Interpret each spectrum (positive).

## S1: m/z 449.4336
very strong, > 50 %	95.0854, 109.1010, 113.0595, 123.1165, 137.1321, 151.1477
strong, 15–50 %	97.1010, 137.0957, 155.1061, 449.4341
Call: Level 4: C30H57O2+. Observed at 53.4 min.
Peaks:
  95.0854 C7H11+
  97.1010 C7H13+
  109.1010 C8H13+
  113.0595 C6H9O2+
  123.1165 C9H15+
  137.0957 C9H13O+
  137.1321 C10H17+
  151.1477 C11H19+
  155.1061 C9H15O2+
  449.4341 C30H57O2+ precursor

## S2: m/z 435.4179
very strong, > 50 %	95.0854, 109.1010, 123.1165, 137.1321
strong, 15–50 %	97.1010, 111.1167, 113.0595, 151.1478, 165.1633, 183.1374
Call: Composition C29H55O2+; not identified further. Observed at 51.7 min.
Peaks:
  95.0854 C7H11+
  97.1010 C7H13+
  109.1010 C8H13+
  111.1167 C8H15+
  113.0595 C6H9O2+
  123.1165 C9H15+
  137.1321 C10H17+
  151.1478 C11H19+
  165.1633 C12H21+
  183.1374 C11H19O2+

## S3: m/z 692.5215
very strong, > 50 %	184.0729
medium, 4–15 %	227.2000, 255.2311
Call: Ion C37H75NO8P+, likely [M+H]+ of C37H74NO8P; structure open. Likely class: Glycerophospholipids. Observed at 48.7 min.
Peaks:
  184.0729 C5H15NO4P+
  227.2000 C14H27O2+
  255.2311 C16H31O2+

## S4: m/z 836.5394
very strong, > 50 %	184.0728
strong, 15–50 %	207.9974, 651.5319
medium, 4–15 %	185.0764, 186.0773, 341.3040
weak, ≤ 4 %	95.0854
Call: Ion C46H79NO10P+, likely [M+H]+ of C46H78NO10P; structure open. Likely class: Glycerophospholipids. Observed at 51.0 min.
Peaks:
  184.0728 C5H15NO4P+
  341.3040 C21H41O3+

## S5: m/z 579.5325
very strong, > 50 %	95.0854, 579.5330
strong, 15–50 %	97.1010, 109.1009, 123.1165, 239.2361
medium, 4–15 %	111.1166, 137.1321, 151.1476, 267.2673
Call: Composition C37H71O4+; not identified further. Likely class: Glycerolipids. Observed at 52.2 min.
Peaks:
  95.0854 C7H11+
  97.1010 C7H13+
  109.1009 C8H13+
  111.1166 C8H15+
  123.1165 C9H15+
  137.1321 C10H17+
  151.1476 C11H19+
  239.2361 C16H31O+
  267.2673 C18H35O+
  579.5330 C37H71O4+ precursor

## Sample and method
Organism or sample type: Homo sapiens
MS platform: LTQ Orbitrap Velos
Study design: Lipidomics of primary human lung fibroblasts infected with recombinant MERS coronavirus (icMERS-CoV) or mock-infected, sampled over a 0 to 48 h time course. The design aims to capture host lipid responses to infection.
Time: 24 h
Method: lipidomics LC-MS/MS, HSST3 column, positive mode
Treatment: mock infection (control)
Material: primary lung fibroblasts
Dataset: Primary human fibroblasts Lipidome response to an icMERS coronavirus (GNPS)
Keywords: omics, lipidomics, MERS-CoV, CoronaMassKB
